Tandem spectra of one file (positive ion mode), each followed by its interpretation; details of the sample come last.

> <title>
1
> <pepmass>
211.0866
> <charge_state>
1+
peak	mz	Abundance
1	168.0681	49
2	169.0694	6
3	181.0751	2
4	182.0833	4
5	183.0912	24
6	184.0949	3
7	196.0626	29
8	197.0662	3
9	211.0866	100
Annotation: [M+H]+, C13H10N2O, Cn1c2cccc(=O)c-2nc2ccccc21, Pyocyanin [level 2]. RT = 3.0 min.
Peak assignments: m/z 211.0866 C13H11N2O+ (precursor); m/z 196.0626 C12H8N2O+•; m/z 183.0912 C12H11N2+ loss of CO; m/z 181.0751 C12H9N2+ loss of CH2O; m/z 168.0681 C11H8N2+•

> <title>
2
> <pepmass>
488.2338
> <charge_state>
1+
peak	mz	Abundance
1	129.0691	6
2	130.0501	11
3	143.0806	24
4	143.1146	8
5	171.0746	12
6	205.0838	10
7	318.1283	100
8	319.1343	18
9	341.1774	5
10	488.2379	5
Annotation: Ion C20H34N5O9+, likely [M+H]+ of C20H33N5O9; structure open. RT = 3.2 min.
Peak assignments: m/z 488.2379 C20H34N5O9+ (precursor); m/z 318.1283 C12H20N3O7+; m/z 171.0746 C5H9N5O2+•; m/z 143.0806 C6H11N2O2+; m/z 130.0501 C5H8NO3+; m/z 129.0691 C10H9+

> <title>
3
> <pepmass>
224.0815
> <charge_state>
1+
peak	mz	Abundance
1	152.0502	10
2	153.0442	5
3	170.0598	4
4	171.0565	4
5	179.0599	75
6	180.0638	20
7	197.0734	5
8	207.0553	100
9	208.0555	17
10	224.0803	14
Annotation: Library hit: phenazine-1-carboxamide; C13H9N3O; [M+H]+; NC(=O)c1cccc2nc3ccccc3nc12. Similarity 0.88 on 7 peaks. RT = 4.9 min.
Peak assignments: m/z 224.0803 C13H10N3O+ (precursor); m/z 207.0553 C13H7N2O+ loss of NH3; m/z 179.0599 C12H7N2+ loss of CH3NO; m/z 170.0598 C11H8NO+ loss of C2H2N2

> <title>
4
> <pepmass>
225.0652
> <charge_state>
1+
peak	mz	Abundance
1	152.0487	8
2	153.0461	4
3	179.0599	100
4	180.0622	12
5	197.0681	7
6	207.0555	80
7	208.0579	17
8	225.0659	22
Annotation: Neutral formula C13H8N2O2 ([M+H]+); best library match phenazine-1-carboxylic acid, SMILES O=C(O)c1cccc2nc3ccccc3nc12. RT = 5.5 min.
Peak assignments: m/z 225.0659 C13H9N2O2+ (precursor); m/z 207.0555 C13H7N2O+ loss of H2O; m/z 179.0599 C12H7N2+ loss of CH2O2; m/z 152.0487 C11H6N+ loss of C2H3NO2

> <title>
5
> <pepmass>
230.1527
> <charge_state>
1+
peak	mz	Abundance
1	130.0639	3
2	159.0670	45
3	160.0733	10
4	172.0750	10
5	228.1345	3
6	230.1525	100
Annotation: Ion C15H20NO+, likely [M+H]+ of C15H19NO; structure open. RT = 5.7 min.
Peak assignments: m/z 230.1525 C15H20NO+ (precursor); m/z 172.0750 C11H10NO+ loss of C4H10; m/z 130.0639 C9H8N+
Ranked candidates for C15H19NO [M+H]+: 2-hexyl-1H-quinolin-4-one, CCCCCCc1cc(=O)c2ccccc2[nH]1 (in silico) 0.19; 2-(2,3-dimethylbutyl)quinoline-4-one, CC(C)C(C)Cc1cc(=O)c2ccccc2[nH]1 0.07; other 0.74

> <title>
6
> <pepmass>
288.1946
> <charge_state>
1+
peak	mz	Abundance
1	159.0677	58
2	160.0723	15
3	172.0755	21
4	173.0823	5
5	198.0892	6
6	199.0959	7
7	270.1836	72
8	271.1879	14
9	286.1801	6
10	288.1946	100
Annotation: Composition C18H26NO2+; not identified further. RT = 6.0 min.
Peak assignments: m/z 288.1946 C18H26NO2+ (precursor); m/z 270.1836 C18H24NO+ loss of H2O; m/z 172.0755 C11H10NO+

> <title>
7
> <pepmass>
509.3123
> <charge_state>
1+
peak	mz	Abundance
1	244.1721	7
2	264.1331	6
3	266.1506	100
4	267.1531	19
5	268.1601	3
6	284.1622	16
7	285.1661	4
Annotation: Composition C32H42N2NaO2+; not identified further. RT = 6.2 min.
Peak assignments: m/z 266.1506 C16H21NNaO+

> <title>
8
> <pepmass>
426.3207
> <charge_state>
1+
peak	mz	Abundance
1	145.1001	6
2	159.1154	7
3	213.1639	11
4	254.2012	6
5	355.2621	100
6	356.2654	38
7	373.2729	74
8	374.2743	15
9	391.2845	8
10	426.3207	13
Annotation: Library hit: cholic acid; C24H40O5; [M+NH4]+; CC(CCC(=O)O)C1CCC2C3C(O)CC4CC(O)CCC4(C)C3CC(O)C12C. RT = 6.3 min.
Peak assignments: m/z 426.3207 C24H44NO5+ (precursor); m/z 391.2845 C24H39O4+ loss of H2O + NH3; m/z 373.2729 C24H37O3+ loss of 2 H2O + NH3; m/z 355.2621 C24H35O2+ loss of H9NO3; m/z 213.1639 C16H21+; m/z 159.1154 C12H15+; m/z 145.1001 C11H13+

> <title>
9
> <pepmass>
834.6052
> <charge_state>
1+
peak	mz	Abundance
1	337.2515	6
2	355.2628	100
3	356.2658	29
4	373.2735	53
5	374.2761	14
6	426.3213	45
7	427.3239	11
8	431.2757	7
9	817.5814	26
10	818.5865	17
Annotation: Composition C48H84NO10+; not identified further. Likely class: Steroids and steroid derivatives. RT = 6.3 min.
Peak assignments: m/z 818.5865 C48H82O10+•; m/z 817.5814 C48H81O10+ loss of NH3; m/z 431.2757 C26H39O5+; m/z 426.3213 C24H44NO5+; m/z 373.2735 C24H37O3+; m/z 355.2628 C24H35O2+; m/z 337.2515 C24H33O+

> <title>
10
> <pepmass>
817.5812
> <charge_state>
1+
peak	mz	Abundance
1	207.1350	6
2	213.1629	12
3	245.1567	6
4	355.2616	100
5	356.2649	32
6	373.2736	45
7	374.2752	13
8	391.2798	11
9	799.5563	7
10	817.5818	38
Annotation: Neutral formula C24H40O5 ([2M+H]+); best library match cholic acid, SMILES CC(CCC(=O)O)C1CCC2C3C(O)CC4CC(O)CCC4(C)C3CC(O)C12C. Could also be Muricholic acid (CC(CCC(=O)O)C1CCC2C3C(O)C(O)C4CC(O)CCC4(C)C3CCC12C). May be an in-source fragment of scan 9. RT = 6.3 min.
Peak assignments: m/z 817.5818 C48H81O10+ (precursor); m/z 373.2736 C24H37O3+; m/z 355.2616 C24H35O2+; m/z 213.1629 C16H21+

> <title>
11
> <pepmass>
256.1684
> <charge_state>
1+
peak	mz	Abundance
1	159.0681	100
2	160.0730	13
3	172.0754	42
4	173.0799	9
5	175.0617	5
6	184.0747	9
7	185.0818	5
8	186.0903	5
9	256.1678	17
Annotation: Composition C17H22NO+; not identified further. RT = 6.7 min.
Peak assignments: m/z 256.1678 C17H22NO+ (precursor); m/z 186.0903 C12H12NO+ loss of C5H10; m/z 184.0747 C12H10NO+ loss of C5H12; m/z 172.0754 C11H10NO+ loss of C6H12

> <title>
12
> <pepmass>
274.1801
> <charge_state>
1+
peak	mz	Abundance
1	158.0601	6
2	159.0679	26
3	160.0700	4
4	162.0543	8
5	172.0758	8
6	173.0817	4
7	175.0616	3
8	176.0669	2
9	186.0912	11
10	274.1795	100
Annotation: Ion C17H24NO2+, likely [M+H]+ of C17H23NO2; structure open. RT = 6.8 min.
Peak assignments: m/z 274.1795 C17H24NO2+ (precursor); m/z 186.0912 C12H12NO+ loss of C5H12O; m/z 175.0616 C10H9NO2+•; m/z 172.0758 C11H10NO+; m/z 162.0543 C9H8NO2+; m/z 158.0601 C10H8NO+
Ranked candidates for C17H23NO2 [M+H]+: 2-n-octyl-4-hydroxyquinoline N-oxide, CCCCCCCCc1cc(O)c2ccccc2[n+]1[O-] 0.48; 2-heptyl-1-methoxy-4(1H)-quinolinone, CCCCCCCc1cc(=O)c2ccccc2n1OC 0.05; other 0.47

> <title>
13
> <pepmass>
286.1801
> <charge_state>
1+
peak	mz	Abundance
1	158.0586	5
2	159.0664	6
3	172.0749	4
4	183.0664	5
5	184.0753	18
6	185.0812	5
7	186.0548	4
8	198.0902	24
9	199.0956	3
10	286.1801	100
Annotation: [M+H]+ of C18H23NO2; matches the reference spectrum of CCCCCC=CCc1c(C)c(O)c2ccccc2[n+]1[O-]. RT = 7.0 min.
Peak assignments: m/z 286.1801 C18H24NO2+ (precursor); m/z 198.0902 C13H12NO+ loss of C5H12O; m/z 186.0548 C11H8NO2+; m/z 184.0753 C12H10NO+; m/z 183.0664 C12H9NO+•; m/z 172.0749 C11H10NO+; m/z 158.0586 C10H8NO+

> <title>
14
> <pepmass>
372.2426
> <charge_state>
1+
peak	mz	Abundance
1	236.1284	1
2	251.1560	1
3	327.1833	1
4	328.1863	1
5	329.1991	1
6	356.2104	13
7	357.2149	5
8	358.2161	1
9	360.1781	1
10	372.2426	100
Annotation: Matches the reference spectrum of Gentian violet cation. Formula C25H30N3, ion [M]+, structure CN(C)c1ccc(C(=C2C=CC(=[N+](C)C)C=C2)c2ccc(N(C)C)cc2)cc1. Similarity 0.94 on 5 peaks. RT = 7.2 min.
Peak assignments: m/z 372.2426 C25H30N3+ (precursor); m/z 356.2104 C24H26N3+ loss of CH4

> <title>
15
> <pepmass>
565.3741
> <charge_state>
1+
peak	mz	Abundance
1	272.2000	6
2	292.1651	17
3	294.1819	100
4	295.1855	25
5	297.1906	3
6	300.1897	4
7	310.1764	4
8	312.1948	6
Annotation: Composition C36H50N2NaO2+; not identified further. RT = 7.2 min.
Peak assignments: m/z 312.1948 C20H26NO2+; m/z 294.1819 C18H25NNaO+; m/z 292.1651 C18H23NNaO+; m/z 272.2000 C18H26NO+

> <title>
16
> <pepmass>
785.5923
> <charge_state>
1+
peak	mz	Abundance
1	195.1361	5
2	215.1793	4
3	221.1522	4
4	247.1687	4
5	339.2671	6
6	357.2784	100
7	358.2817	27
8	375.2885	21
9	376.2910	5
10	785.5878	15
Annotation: Composition C48H81O8+; not identified further. RT = 7.3 min.
Peak assignments: m/z 785.5878 C48H81O8+ (precursor); m/z 375.2885 C24H39O3+; m/z 357.2784 C24H37O2+; m/z 339.2671 C24H35O+; m/z 247.1687 C16H23O2+

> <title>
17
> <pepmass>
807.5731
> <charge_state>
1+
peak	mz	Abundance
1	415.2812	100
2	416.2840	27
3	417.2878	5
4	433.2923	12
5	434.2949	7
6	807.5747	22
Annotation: Composition C48H80NaO8+; not identified further. RT = 7.3 min

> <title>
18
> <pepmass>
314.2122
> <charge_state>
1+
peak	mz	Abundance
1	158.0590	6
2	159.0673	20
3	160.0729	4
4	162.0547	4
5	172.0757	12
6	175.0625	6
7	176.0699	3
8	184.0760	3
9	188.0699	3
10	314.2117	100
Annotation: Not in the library, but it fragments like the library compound (CCCCCC=CCc1c(C)c(O)c2ccccc2[n+]1[O-]) offset by +28.0313 = +C2H4. 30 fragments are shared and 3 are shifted. Formula C20H27NO2, [M+H]+. The scaffold is a hypothesis. RT = 7.6 min.
Peak assignments: m/z 314.2117 C20H28NO2+ (precursor); m/z 188.0699 C11H10NO2+; m/z 184.0760 C12H10NO+; m/z 176.0699 C10H10NO2+; m/z 175.0625 C10H9NO2+•; m/z 172.0757 C11H10NO+; m/z 162.0547 C9H8NO2+; m/z 158.0590 C10H8NO+

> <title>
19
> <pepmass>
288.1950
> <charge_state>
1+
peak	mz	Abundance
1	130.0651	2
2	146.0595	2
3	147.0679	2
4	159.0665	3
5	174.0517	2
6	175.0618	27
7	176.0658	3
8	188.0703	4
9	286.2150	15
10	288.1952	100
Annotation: Composition C18H26NO2+; not identified further. RT = 7.8 min.
Peak assignments: m/z 288.1952 C18H26NO2+ (precursor); m/z 188.0703 C11H10NO2+; m/z 175.0618 C10H9NO2+•; m/z 146.0595 C9H8NO+; m/z 130.0651 C9H8N+

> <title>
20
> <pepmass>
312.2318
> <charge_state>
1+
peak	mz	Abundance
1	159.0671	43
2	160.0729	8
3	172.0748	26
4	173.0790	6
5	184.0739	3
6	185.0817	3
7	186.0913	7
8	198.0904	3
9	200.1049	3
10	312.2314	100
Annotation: Ion C21H30NO+, likely [M+H]+ of C21H29NO; structure open. RT = 8.0 min.
Peak assignments: m/z 312.2314 C21H30NO+ (precursor); m/z 198.0904 C13H12NO+; m/z 186.0913 C12H12NO+; m/z 172.0748 C11H10NO+
Ranked candidates for C21H29NO [M+H]+: 2-(3'-(2'-hexylcyclopropyl)propyl)-4-hydroxyquinoline, CCCCCCC1CC1CCCc1cc(=O)c2ccccc2[nH]1 0.08; CCCCCCCCCC=CCc1cc(=O)c2ccccc2[nH]1 (in silico) 0.07; other 0.85

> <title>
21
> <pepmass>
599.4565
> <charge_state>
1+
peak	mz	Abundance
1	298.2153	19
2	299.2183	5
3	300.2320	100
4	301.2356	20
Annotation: Composition C40H59N2O2+; not identified further. RT = 8.2 min.
Peak assignments: m/z 300.2320 C20H30NO+; m/z 298.2153 C20H28NO+

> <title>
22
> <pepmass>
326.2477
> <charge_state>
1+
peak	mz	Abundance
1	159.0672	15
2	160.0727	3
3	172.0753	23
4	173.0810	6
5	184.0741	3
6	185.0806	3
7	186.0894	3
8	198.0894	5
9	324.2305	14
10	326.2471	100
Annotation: Ion C22H32NO+, likely [M+H]+ of C22H31NO; structure open. RT = 8.4 min.
Peak assignments: m/z 326.2471 C22H32NO+ (precursor); m/z 184.0741 C12H10NO+; m/z 172.0753 C11H10NO+
Ranked candidates for C22H31NO [M+H]+: 2-[(E)-tridec-4-enyl]-1H-quinolin-4-one, CCCCCCCCC=CCCCc1cc(=O)c2ccccc2[nH]1 0.30; other 0.70

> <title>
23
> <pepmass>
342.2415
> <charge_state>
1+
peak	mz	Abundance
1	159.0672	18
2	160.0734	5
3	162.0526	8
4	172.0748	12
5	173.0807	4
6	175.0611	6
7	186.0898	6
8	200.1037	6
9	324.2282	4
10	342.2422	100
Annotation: Composition C22H32NO2+; not identified further. This ion alone may not settle the call. RT = 8.4 min.
Peak assignments: m/z 342.2422 C22H32NO2+ (precursor); m/z 186.0898 C12H12NO+; m/z 172.0748 C11H10NO+

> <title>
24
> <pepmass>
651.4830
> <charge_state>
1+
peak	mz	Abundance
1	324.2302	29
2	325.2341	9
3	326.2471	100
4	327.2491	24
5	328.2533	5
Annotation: Composition C44H63N2O2+; not identified further. Likely class: Quinolines and derivatives. RT = 8.4 min.
Peak assignments: m/z 326.2471 C22H32NO+; m/z 324.2302 C22H30NO+

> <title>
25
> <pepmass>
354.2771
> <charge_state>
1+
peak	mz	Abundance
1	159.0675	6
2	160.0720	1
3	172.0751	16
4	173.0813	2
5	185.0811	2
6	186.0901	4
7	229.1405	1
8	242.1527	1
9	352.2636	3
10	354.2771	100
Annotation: Ion C24H36NO+, likely [M+H]+ of C24H35NO; structure open. RT = 9.3 min.
Peak assignments: m/z 354.2771 C24H36NO+ (precursor); m/z 242.1527 C16H20NO+; m/z 186.0901 C12H12NO+; m/z 172.0751 C11H10NO+
Ranked candidates for C24H35NO [M+H]+: CCCCCCCCC=CCCCCCc1cc(=O)c2ccccc2[nH]1 (in silico) 0.12; other 0.88

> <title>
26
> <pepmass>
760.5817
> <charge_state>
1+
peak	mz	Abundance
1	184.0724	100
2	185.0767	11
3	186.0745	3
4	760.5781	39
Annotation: Ion C42H83NO8P+, likely [M+H]+ of C42H82NO8P; structure open. Likely class: Glycerophospholipids. RT = 10.9 min.
Peak assignments: m/z 760.5781 C42H83NO8P+ (precursor); m/z 184.0724 C5H15NO4P+

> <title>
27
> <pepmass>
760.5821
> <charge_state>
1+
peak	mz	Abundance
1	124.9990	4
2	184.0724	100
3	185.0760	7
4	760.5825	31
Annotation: Ion C42H83NO8P+, likely [M+H]+ of C42H82NO8P; structure open. RT = 11.4 min.
Peak assignments: m/z 760.5825 C42H83NO8P+ (precursor); m/z 184.0724 C5H15NO4P+

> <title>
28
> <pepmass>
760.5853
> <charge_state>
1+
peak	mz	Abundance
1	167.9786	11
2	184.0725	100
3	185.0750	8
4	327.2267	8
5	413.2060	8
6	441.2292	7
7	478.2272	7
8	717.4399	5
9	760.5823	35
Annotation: Fragments are those of a phosphatidylcholine. Mass fits PC 34:1, C42H82NO8P, as [M+H]+. RT = 16.1 min.
Peak assignments: m/z 760.5823 C42H83NO8P+ (precursor); m/z 413.2060 C21H34O6P+; m/z 327.2267 C15H36O5P+; m/z 184.0725 C5H15NO4P+

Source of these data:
Organism listed for the study: Mus musculus
Instrument: maXis 4G
This injection: material: microbial isolate extract
Data set: Subset of metabolome from diseased human lung for protocol example
